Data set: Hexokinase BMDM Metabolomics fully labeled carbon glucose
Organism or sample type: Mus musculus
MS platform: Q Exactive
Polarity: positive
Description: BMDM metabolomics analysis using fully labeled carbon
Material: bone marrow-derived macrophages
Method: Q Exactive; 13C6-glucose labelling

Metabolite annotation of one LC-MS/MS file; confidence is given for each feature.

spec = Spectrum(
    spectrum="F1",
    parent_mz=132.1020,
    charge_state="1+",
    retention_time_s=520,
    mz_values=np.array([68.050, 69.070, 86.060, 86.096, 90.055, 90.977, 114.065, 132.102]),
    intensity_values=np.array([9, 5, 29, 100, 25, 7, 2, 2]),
    annotation=["C4H6N+ (loss of C2H8O2)", "C5H9+ (loss of CH5NO2)", "C4H8NO+ (loss of C2H6O)", "C5H12N+ (loss of CH2O2)", "C3H8NO2+ (loss of C3H6)", "", "", "C6H14NO2+ precursor"]
)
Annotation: C6H14NO2+; most likely C6H13NO2 as [M+H]+. No structure assigned. Class: Carboxylic acids and derivatives. (p = 0.96).
Chance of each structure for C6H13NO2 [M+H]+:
Leucine, CC(C)CC(N)C(=O)O: 0.27
Isoleucine, CCC(C)C(N)C(=O)O: 0.06
not listed: 0.67

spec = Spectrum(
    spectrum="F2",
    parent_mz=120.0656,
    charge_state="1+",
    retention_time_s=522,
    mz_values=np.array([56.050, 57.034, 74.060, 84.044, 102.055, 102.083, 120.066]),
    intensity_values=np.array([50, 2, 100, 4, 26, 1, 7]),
    annotation=["C3H6N+ (loss of CH2O2 + H2O)", "", "C3H8NO+ (loss of CH2O2)", "C4H6NO+ (loss of 2 H2O)", "C4H8NO2+ (loss of H2O)", "", "C4H10NO3+ precursor"]
)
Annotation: C4H10NO3+; most likely C4H9NO3 as [M+H]+. No structure assigned. Class: Carboxylic acids and derivatives. (p = 1.00)

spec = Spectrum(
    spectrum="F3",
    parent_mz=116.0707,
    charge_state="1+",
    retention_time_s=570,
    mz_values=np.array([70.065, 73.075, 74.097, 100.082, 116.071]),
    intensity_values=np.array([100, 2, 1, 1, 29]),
    annotation=["C4H8N+ (loss of CH2O2)", "", "", "", "C5H10NO2+ precursor"]
)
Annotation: C5H10NO2+; most likely C5H9NO2 as [M+H]+. No structure assigned. Class: Carboxylic acids and derivatives. (p = 0.94).
Chance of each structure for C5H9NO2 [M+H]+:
Proline, O=C(O)C1CCCN1: 0.41
not listed: 0.59

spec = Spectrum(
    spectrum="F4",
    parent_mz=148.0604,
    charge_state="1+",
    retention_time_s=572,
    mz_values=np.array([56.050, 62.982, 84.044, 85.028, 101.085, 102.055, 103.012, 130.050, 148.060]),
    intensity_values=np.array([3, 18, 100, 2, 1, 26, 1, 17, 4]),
    annotation=["C3H6N+ (loss of C2H4O4)", "", "C4H6NO+ (loss of CH2O2 + H2O)", "C4H5O2+ (loss of CH5NO2)", "", "C4H8NO2+ (loss of CH2O2)", "", "C5H8NO3+ (loss of H2O)", "C5H10NO4+ precursor"]
)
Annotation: Level 2: glutamic acid | C5H9NO4 | [M+H]+ | NC(CCC(=O)O)C(=O)O. Class: Organic acids and derivatives / Carboxylic acids and derivatives.

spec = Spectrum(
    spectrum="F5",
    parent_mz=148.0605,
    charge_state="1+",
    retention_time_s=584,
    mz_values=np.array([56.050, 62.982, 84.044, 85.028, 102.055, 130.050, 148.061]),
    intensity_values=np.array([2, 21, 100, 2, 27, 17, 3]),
    annotation=["C3H6N+ (loss of C2H4O4)", "", "C4H6NO+ (loss of CH2O2 + H2O)", "C4H5O2+ (loss of CH5NO2)", "C4H8NO2+ (loss of CH2O2)", "C5H8NO3+ (loss of H2O)", "C5H10NO4+ precursor"]
)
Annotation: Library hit: glutamic acid; C5H9NO4; [M+H]+; O=C(O)CCC(N)C(=O)O.

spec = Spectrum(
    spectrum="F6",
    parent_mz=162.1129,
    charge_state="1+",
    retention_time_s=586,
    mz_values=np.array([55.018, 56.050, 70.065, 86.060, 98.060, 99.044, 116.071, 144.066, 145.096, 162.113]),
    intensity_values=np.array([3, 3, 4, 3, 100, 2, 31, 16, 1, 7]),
    annotation=["", "", "C4H8N+ (loss of C3H8O3)", "", "C5H8NO+ (loss of C2H8O2)", "", "C5H10NO2+ (loss of C2H6O)", "", "", "C7H16NO3+ precursor"]
)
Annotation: Ion formula C7H16NO3+; adduct and structure open. (p = 1.00)

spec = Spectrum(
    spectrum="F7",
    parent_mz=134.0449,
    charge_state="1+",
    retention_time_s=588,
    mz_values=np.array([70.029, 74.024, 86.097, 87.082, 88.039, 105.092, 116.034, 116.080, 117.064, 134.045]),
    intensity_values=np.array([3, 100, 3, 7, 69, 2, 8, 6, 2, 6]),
    annotation=["", "C2H4NO2+ (loss of C2H4O2)", "", "", "C3H6NO2+ (loss of CH2O2)", "", "C4H6NO3+ (loss of H2O)", "", "", "C4H8NO4+ precursor"]
)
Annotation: [M+H]+ of C4H7NO4: Aspartic acid, NC(CC(=O)O)C(=O)O. Class: Carboxylic acids and derivatives. (p = 0.96).
Chance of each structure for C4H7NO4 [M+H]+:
Aspartic acid, NC(CC(=O)O)C(=O)O: 0.96
not listed: 0.04

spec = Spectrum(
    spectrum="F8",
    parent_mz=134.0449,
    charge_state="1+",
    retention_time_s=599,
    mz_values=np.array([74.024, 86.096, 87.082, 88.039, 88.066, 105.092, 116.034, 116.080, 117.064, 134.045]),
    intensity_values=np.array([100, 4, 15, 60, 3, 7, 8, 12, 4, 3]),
    annotation=["C2H4NO2+ (loss of C2H4O2)", "", "", "C3H6NO2+ (loss of CH2O2)", "", "", "C4H6NO3+ (loss of H2O)", "", "", "C4H8NO4+ precursor"]
)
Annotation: [M+H]+, C4H7NO4, NC(CC(=O)O)C(=O)O, Aspartic acid [level 2]

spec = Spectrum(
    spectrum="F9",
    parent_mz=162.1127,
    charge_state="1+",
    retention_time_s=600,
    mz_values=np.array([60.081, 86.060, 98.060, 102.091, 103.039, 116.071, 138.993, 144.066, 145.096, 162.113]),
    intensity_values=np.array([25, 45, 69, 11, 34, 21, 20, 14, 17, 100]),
    annotation=["C3H10N+ (loss of C4H6O3)", "C4H8NO+ (loss of C3H8O2)", "C5H8NO+ (loss of C2H8O2)", "C5H12NO+ (loss of C2H4O2)", "C4H7O3+ (loss of C3H9N)", "C5H10NO2+ (loss of C2H6O)", "", "", "", "C7H16NO3+ precursor"]
)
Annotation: Ion formula C7H16NO3+; adduct and structure open. Class: Organonitrogen compounds. (p = 1.00)

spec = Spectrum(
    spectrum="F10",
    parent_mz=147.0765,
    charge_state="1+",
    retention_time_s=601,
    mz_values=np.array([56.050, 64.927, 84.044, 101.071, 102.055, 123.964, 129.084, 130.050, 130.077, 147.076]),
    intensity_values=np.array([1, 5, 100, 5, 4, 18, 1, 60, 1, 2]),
    annotation=["C3H6N+ (loss of C2H5NO3)", "", "C4H6NO+ (loss of CH5NO2)", "C4H9N2O+ (loss of CH2O2)", "C4H8NO2+ (loss of CH3NO)", "", "", "C5H8NO3+ (loss of NH3)", "", "C5H11N2O3+ precursor"]
)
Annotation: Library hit: Glutamine; C5H10N2O3; [M+H]+; N=C(O)CCC(N)C(=O)O.

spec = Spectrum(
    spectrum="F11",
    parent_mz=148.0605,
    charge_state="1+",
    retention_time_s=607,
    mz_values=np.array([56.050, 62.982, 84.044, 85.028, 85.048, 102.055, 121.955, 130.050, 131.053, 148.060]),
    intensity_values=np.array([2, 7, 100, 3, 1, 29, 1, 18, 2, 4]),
    annotation=["C3H6N+ (loss of C2H4O4)", "", "C4H6NO+ (loss of CH2O2 + H2O)", "C4H5O2+ (loss of CH5NO2)", "", "C4H8NO2+ (loss of CH2O2)", "", "C5H8NO3+ (loss of H2O)", "", "C5H10NO4+ precursor"]
)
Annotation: Neutral formula C5H9NO4 ([M+H]+); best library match glutamic acid, SMILES NC(CCC(=O)O)C(=O)O. No standard was run, so an isomer is possible. Belongs to Organic acids and derivatives > Carboxylic acids and derivatives.

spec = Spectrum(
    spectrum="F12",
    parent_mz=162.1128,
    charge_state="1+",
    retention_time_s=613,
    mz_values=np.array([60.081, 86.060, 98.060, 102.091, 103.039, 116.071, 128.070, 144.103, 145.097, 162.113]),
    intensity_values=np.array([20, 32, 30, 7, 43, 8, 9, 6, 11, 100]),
    annotation=["C3H10N+ (loss of C4H6O3)", "C4H8NO+ (loss of C3H8O2)", "C5H8NO+ (loss of C2H8O2)", "C5H12NO+ (loss of C2H4O2)", "C4H7O3+ (loss of C3H9N)", "C5H10NO2+ (loss of C2H6O)", "C6H10NO2+ (loss of CH6O)", "", "", "C7H16NO3+ precursor"]
)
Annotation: Ion formula C7H16NO3+; adduct and structure open. (p = 1.00)

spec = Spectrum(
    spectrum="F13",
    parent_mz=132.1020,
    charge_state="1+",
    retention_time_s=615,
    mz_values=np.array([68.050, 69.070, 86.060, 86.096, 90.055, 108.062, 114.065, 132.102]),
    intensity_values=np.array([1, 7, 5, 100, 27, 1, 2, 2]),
    annotation=["", "C5H9+ (loss of CH5NO2)", "C4H8NO+ (loss of C2H6O)", "C5H12N+ (loss of CH2O2)", "C3H8NO2+ (loss of C3H6)", "", "", "C6H14NO2+ precursor"]
)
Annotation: C6H14NO2+; most likely C6H13NO2 as [M+H]+. No structure assigned. (p = 0.98).
Chance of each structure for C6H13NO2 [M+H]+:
Leucine, CC(C)CC(N)C(=O)O: 0.46
Isoleucine, CCC(C)C(N)C(=O)O: 0.06
not listed: 0.48

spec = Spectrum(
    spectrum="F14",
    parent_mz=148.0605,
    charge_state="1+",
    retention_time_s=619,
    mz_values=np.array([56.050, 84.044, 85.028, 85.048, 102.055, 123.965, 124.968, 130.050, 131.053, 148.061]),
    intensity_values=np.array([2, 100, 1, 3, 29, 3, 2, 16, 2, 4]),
    annotation=["C3H6N+ (loss of C2H4O4)", "C4H6NO+ (loss of CH2O2 + H2O)", "C4H5O2+ (loss of CH5NO2)", "", "C4H8NO2+ (loss of CH2O2)", "", "", "C5H8NO3+ (loss of H2O)", "", "C5H10NO4+ precursor"]
)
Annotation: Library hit: glutamic acid; C5H9NO4; [M+H]+; NC(CCC(=O)O)C(=O)O.

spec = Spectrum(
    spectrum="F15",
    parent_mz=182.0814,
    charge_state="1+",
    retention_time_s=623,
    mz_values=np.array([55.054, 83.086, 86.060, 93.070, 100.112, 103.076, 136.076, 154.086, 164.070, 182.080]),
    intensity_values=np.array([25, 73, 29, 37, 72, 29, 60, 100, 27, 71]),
    annotation=["C4H7+ (loss of C5H5NO3)", "C6H11+ (loss of C3HNO3)", "C4H8NO+ (loss of C5H4O2)", "C7H9+ (loss of C2H3NO3)", "", "", "C8H10NO+ (loss of CH2O2)", "C8H12NO2+ (loss of CO)", "C9H10NO2+ (loss of H2O)", "C9H12NO3+ precursor"]
)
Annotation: Ion formula C9H12NO3+; adduct and structure open. (p = 1.00).
Chance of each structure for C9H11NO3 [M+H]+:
Tyrosine, NC(Cc1ccc(O)cc1)C(=O)O: 0.15
CC12C(=O)N=C(O)C1C1CCC2O1: 0.05
not listed: 0.80

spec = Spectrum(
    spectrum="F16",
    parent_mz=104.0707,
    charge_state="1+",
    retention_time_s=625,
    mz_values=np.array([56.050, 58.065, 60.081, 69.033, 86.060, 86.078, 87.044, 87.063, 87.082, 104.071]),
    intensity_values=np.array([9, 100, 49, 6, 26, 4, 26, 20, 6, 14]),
    annotation=["C3H6N+ (loss of CH4O2)", "C3H8N+ (loss of CH2O2)", "C3H10N+ (loss of CO2)", "C4H5O+ (loss of H2O + NH3)", "C4H8NO+ (loss of H2O)", "", "C4H7O2+ (loss of NH3)", "", "", "C4H10NO2+ precursor"]
)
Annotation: C4H10NO2+; most likely C4H9NO2 as [M+H]+. No structure assigned. (p = 0.89)

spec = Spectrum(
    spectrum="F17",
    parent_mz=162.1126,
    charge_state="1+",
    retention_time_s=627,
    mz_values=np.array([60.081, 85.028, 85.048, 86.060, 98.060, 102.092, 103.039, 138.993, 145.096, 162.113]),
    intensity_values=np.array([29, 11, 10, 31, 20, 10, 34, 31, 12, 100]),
    annotation=["C3H10N+ (loss of C4H6O3)", "C4H5O2+ (loss of C3H11NO)", "", "C4H8NO+ (loss of C3H8O2)", "C5H8NO+ (loss of C2H8O2)", "C5H12NO+ (loss of C2H4O2)", "C4H7O3+ (loss of C3H9N)", "", "", "C7H16NO3+ precursor"]
)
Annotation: Ion formula C7H16NO3+; adduct and structure open. Class: Organonitrogen compounds. (p = 1.00)

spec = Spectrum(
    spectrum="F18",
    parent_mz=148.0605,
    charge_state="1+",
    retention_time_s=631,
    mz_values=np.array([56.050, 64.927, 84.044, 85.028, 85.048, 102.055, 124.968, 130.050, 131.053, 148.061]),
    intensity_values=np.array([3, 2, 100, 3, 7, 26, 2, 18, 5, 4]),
    annotation=["C3H6N+ (loss of C2H4O4)", "", "C4H6NO+ (loss of CH2O2 + H2O)", "C4H5O2+ (loss of CH5NO2)", "", "C4H8NO2+ (loss of CH2O2)", "", "C5H8NO3+ (loss of H2O)", "", "C5H10NO4+ precursor"]
)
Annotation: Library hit: glutamic acid; C5H9NO4; [M+H]+; C(CC(N)C(=O)O)C(=O)O. Isomers are not excluded. (Carboxylic acids and derivatives)

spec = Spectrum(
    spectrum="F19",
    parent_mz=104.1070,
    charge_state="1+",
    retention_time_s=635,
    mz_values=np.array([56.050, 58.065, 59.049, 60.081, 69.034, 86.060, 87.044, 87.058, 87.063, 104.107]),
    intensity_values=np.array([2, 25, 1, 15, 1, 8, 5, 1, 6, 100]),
    annotation=["C3H6N+ (loss of C2H8O)", "C3H8N+ (loss of C2H6O)", "", "C3H10N+ (loss of C2H4O)", "", "", "", "", "", "C5H14NO+ precursor"]
)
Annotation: Ion formula C5H14NO+; adduct and structure open. Class: Organonitrogen compounds. (p = 1.00)

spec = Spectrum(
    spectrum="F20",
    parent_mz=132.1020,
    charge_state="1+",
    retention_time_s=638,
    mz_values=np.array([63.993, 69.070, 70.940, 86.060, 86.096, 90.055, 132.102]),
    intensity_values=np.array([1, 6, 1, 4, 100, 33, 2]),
    annotation=["", "C5H9+ (loss of CH5NO2)", "", "", "C5H12N+ (loss of CH2O2)", "C3H8NO2+ (loss of C3H6)", "C6H14NO2+ precursor"]
)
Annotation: C6H14NO2+; most likely C6H13NO2 as [M+H]+. No structure assigned. (p = 0.98).
Chance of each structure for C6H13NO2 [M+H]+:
Leucine, CC(C)CC(N)C(=O)O: 0.46
Isoleucine, CCC(C)C(N)C(=O)O: 0.06
not listed: 0.48

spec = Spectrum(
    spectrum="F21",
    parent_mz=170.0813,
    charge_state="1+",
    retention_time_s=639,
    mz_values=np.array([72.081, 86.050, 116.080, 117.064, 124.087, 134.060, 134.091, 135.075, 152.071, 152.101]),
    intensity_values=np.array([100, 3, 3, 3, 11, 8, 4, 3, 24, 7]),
    annotation=["C4H10N+ (loss of C4H2O3)", "", "", "", "", "C8H8NO+ (loss of 2 H2O)", "", "", "C8H10NO2+ (loss of H2O)", ""]
)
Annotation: C8H12NO3+; most likely C8H11NO3 as [M+H]+. No structure assigned. (p = 0.95)

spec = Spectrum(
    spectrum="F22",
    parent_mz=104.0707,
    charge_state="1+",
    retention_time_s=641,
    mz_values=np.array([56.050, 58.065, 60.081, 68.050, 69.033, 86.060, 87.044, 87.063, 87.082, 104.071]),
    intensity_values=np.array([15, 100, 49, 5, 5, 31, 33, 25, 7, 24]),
    annotation=["C3H6N+ (loss of CH4O2)", "C3H8N+ (loss of CH2O2)", "C3H10N+ (loss of CO2)", "C4H6N+ (loss of 2 H2O)", "C4H5O+ (loss of H2O + NH3)", "C4H8NO+ (loss of H2O)", "C4H7O2+ (loss of NH3)", "", "", "C4H10NO2+ precursor"]
)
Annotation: C4H10NO2+; most likely C4H9NO2 as [M+H]+. No structure assigned. (p = 0.89)

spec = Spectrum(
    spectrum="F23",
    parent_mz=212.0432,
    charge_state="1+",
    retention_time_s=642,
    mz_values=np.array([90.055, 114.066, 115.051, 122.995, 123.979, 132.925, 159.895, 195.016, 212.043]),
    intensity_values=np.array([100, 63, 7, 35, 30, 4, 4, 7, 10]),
    annotation=["C3H8NO2+ (loss of CH3N2O3P)", "C4H8N3O+ (loss of H3PO4)", "C4H7N2O2+ (*C(=N)N(C)CC(=O)O)", "", "CH3NO4P+ (loss of C3H8N2O)", "", "", "C4H8N2O5P+ (loss of NH3)", "C4H11N3O5P+ precursor"]
)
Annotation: Neutral formula C4H10N3O5P ([M+H]+); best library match Phosphocreatine, SMILES CN(CC(=O)O)C(=N)NP(=O)(O)O.

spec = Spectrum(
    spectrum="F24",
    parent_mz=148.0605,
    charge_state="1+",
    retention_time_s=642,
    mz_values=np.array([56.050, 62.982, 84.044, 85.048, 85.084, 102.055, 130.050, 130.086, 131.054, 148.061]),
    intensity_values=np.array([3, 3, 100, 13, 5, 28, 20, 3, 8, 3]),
    annotation=["C3H6N+ (loss of C2H4O4)", "", "C4H6NO+ (loss of CH2O2 + H2O)", "", "", "C4H8NO2+ (loss of CH2O2)", "C5H8NO3+ (loss of H2O)", "", "", "C5H10NO4+ precursor"]
)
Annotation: glutamic acid, C5H9NO4, [M+H]+, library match (level 2). SMILES O=C(O)CCC(N)C(=O)O. Belongs to Organic acids and derivatives / Carboxylic acids and derivatives.

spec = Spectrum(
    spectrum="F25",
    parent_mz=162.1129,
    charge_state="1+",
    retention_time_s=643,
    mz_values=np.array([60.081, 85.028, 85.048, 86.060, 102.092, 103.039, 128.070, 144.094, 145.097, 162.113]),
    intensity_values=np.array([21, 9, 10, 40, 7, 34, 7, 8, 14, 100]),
    annotation=["C3H10N+ (loss of C4H6O3)", "C4H5O2+ (loss of C3H11NO)", "", "C4H8NO+ (loss of C3H8O2)", "C5H12NO+ (loss of C2H4O2)", "C4H7O3+ (loss of C3H9N)", "", "", "", "C7H16NO3+ precursor"]
)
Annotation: Ion formula C7H16NO3+; adduct and structure open. (p = 0.96)

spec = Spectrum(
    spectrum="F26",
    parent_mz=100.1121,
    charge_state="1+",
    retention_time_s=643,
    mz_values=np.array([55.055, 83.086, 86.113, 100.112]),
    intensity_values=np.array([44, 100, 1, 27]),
    annotation=["C4H7+ (loss of C2H7N)", "C6H11+ (loss of NH3)", "", "C6H14N+ precursor"]
)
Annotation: Ion formula C6H14N+; adduct and structure open. (p = 1.00)

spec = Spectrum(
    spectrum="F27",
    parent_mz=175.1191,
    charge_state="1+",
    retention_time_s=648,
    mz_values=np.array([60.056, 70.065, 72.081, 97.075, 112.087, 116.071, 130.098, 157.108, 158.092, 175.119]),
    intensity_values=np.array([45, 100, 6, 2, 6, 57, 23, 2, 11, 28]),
    annotation=["", "C4H8N+ (loss of C2H7N3O2)", "C4H10N+ (loss of C2H5N3O2)", "", "C5H10N3+ (loss of CH5NO2)", "C5H10NO2+ (*CCCC(N)C(=O)O)", "C5H12N3O+ (loss of CH3NO)", "", "C6H12N3O2+ (loss of NH3)", "C6H15N4O2+ precursor"]
)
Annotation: C6H14N4O2, seen as [M+H]+. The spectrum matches Arginine, N=C(N)NCCCC(N)C(=O)O (MSI level 2). Compound class: Organic acids and derivatives / Carboxylic acids and derivatives.

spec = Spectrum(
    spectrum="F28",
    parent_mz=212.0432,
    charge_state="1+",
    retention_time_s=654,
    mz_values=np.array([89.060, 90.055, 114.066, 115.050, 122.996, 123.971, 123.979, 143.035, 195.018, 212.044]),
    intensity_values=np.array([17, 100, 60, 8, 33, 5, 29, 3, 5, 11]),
    annotation=["", "C3H8NO2+ (loss of CH3N2O3P)", "C4H8N3O+ (loss of H3PO4)", "C4H7N2O2+ (*C(=N)N(C)CC(=O)O)", "", "", "CH3NO4P+ (loss of C3H8N2O)", "", "C4H8N2O5P+ (loss of NH3)", "C4H11N3O5P+ precursor"]
)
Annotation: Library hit: Phosphocreatine; C4H10N3O5P; [M+H]+; OP(=O)(O)NC(=N)N(C)CC(=O)O. Regioisomers cannot be ruled out by MS2. (Carboxylic acids and derivatives)

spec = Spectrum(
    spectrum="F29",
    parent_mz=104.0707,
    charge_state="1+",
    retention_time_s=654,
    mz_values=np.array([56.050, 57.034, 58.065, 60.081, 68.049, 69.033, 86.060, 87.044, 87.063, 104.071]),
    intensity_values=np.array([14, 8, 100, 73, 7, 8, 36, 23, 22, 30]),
    annotation=["C3H6N+ (loss of CH4O2)", "C3H5O+ (loss of CH5NO)", "C3H8N+ (loss of CH2O2)", "C3H10N+ (loss of CO2)", "C4H6N+ (loss of 2 H2O)", "C4H5O+ (loss of H2O + NH3)", "C4H8NO+ (loss of H2O)", "C4H7O2+ (loss of NH3)", "", "C4H10NO2+ precursor"]
)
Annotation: Ion formula C4H10NO2+; adduct and structure open. (p = 1.00)

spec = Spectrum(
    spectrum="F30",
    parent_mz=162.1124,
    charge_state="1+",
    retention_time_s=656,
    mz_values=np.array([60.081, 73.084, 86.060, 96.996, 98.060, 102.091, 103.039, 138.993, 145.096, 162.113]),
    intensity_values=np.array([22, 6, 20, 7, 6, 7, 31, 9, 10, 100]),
    annotation=["C3H10N+ (loss of C4H6O3)", "", "C4H8NO+ (loss of C3H8O2)", "", "C5H8NO+ (loss of C2H8O2)", "C5H12NO+ (loss of C2H4O2)", "C4H7O3+ (loss of C3H9N)", "", "", "C7H16NO3+ precursor"]
)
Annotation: Ion formula C7H16NO3+; adduct and structure open. Class: Organonitrogen compounds. (p = 1.00)

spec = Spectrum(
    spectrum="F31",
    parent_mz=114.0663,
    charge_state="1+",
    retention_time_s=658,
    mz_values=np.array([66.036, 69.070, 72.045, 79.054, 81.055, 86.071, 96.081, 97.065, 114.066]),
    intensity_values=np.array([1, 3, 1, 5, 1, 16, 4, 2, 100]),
    annotation=["", "", "C3H6NO+ (loss of CH2N2)", "", "", "C3H8N3+ (loss of CO)", "", "", "C4H8N3O+ precursor"]
)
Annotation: Ion formula C4H8N3O+; adduct and structure open. Possibly formed in the source. (p = 0.99)

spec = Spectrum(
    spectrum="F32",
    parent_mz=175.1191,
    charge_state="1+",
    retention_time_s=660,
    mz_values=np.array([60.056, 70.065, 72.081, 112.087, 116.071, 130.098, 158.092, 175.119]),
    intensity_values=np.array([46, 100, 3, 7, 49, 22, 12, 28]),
    annotation=["", "C4H8N+ (loss of C2H7N3O2)", "C4H10N+ (loss of C2H5N3O2)", "C5H10N3+ (loss of CH5NO2)", "C5H10NO2+ (*CCCC(N)C(=O)O)", "C5H12N3O+ (loss of CH3NO)", "C6H12N3O2+ (loss of NH3)", "C6H15N4O2+ precursor"]
)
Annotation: Arginine, C6H14N4O2, [M+H]+, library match (level 2). SMILES C(=O)(O)C(N)CCCNC(=N)N

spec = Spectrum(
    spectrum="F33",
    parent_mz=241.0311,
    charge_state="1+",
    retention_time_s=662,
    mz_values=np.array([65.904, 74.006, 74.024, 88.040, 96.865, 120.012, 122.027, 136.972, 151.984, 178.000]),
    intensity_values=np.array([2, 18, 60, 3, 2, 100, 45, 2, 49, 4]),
    annotation=["", "C2H4NS+ (loss of C4H9NO4S)", "C2H4NO2+ (loss of C4H9NO2S2)", "C3H6NO2+ (loss of C3H7NO2S2)", "", "C3H6NO2S+ (loss of C3H7NO2S)", "C3H8NO2S+ (loss of C3H5NO2S)", "C3H5O2S2+ (loss of C3H8N2O2)", "C3H6NO2S2+ (loss of C3H7NO2)", "C5H8NO2S2+ (loss of CH5NO2)"]
)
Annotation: [M+H]+, C6H12N2O4S2, NC(CSSCC(N)C(=O)O)C(=O)O, Cystine [level 2]

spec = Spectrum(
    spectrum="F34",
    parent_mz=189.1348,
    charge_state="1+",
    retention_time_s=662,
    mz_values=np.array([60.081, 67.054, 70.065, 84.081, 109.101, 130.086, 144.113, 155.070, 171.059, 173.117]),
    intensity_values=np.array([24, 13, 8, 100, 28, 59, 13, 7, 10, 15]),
    annotation=["C3H10N+ (loss of C4H7N3O2)", "C5H7+ (loss of C2H10N4O2)", "C4H8N+ (loss of C3H9N3O2)", "C5H10N+ (loss of C2H7N3O2)", "", "C6H12NO2+ (loss of CH5N3)", "C6H14N3O+ (loss of CH3NO)", "", "", ""]
)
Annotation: Ion formula C7H17N4O2+; adduct and structure open. Class: Carboxylic acids and derivatives. (p = 1.00)

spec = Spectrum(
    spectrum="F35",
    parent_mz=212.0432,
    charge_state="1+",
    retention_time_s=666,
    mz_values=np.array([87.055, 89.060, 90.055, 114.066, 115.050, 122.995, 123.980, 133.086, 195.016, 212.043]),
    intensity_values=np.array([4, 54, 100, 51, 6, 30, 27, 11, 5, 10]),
    annotation=["C3H7N2O+ (loss of CH4NO4P)", "", "C3H8NO2+ (loss of CH3N2O3P)", "C4H8N3O+ (loss of H3PO4)", "C4H7N2O2+ (loss of H4NO3P)", "", "CH3NO4P+ (loss of C3H8N2O)", "", "", "C4H11N3O5P+ precursor"]
)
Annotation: Formula C4H10N3O5P, ion [M+H]+. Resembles Phosphocreatine (O=P(O)(O)NC(=N)N(C)CC(=O)O) but not peak for peak; possibly an isomer. (Organic acids and derivatives / Carboxylic acids and derivatives)

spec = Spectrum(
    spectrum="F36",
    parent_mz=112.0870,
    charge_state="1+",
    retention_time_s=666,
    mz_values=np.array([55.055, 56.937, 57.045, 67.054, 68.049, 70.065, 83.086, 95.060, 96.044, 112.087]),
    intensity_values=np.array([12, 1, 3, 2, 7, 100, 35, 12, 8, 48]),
    annotation=["C4H7+ (loss of CH3N3)", "", "", "", "C4H6N+ (loss of CH4N2)", "C4H8N+ (loss of CH2N2)", "", "C5H7N2+ (loss of NH3)", "", "C5H10N3+ precursor"]
)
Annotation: C5H10N3+; most likely C5H9N3 as [M+H]+. No structure assigned. (p = 0.96).
Chance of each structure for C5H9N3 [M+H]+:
2,5-dihydropyrrole-1-carboximidamide, N=C(N)N1CC=CC1: 0.23
5-imino-3,4-dihydro-2H-pyridin-6-amine, N=C1CCCN=C1N: 0.13
6-methyl-4,5-dihydropyrimidin-2-amine, CC1=NC(N)=NCC1: 0.07
not listed: 0.57

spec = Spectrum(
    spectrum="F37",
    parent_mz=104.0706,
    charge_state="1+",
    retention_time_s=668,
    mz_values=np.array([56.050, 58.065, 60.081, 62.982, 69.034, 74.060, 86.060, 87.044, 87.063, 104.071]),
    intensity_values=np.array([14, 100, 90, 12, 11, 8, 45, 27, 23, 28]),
    annotation=["C3H6N+ (loss of CH4O2)", "C3H8N+ (loss of CH2O2)", "C3H10N+ (loss of CO2)", "", "C4H5O+ (loss of H2O + NH3)", "C3H8NO+ (loss of CH2O)", "C4H8NO+ (loss of H2O)", "C4H7O2+ (loss of NH3)", "", "C4H10NO2+ precursor"]
)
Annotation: Ion formula C4H10NO2+; adduct and structure open. (p = 1.00)

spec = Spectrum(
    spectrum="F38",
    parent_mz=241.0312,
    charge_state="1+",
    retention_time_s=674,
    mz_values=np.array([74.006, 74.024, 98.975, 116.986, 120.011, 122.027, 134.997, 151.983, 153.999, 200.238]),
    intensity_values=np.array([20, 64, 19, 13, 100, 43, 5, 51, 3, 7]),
    annotation=["C2H4NS+ (loss of C4H9NO4S)", "C2H4NO2+ (loss of C4H9NO2S2)", "", "", "C3H6NO2S+ (loss of C3H7NO2S)", "C3H8NO2S+ (loss of C3H5NO2S)", "", "C3H6NO2S2+ (loss of C3H7NO2)", "", ""]
)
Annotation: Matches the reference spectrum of Cystine. Formula C6H12N2O4S2, ion [M+H]+, structure NC(CSSCC(N)C(=O)O)C(=O)O.
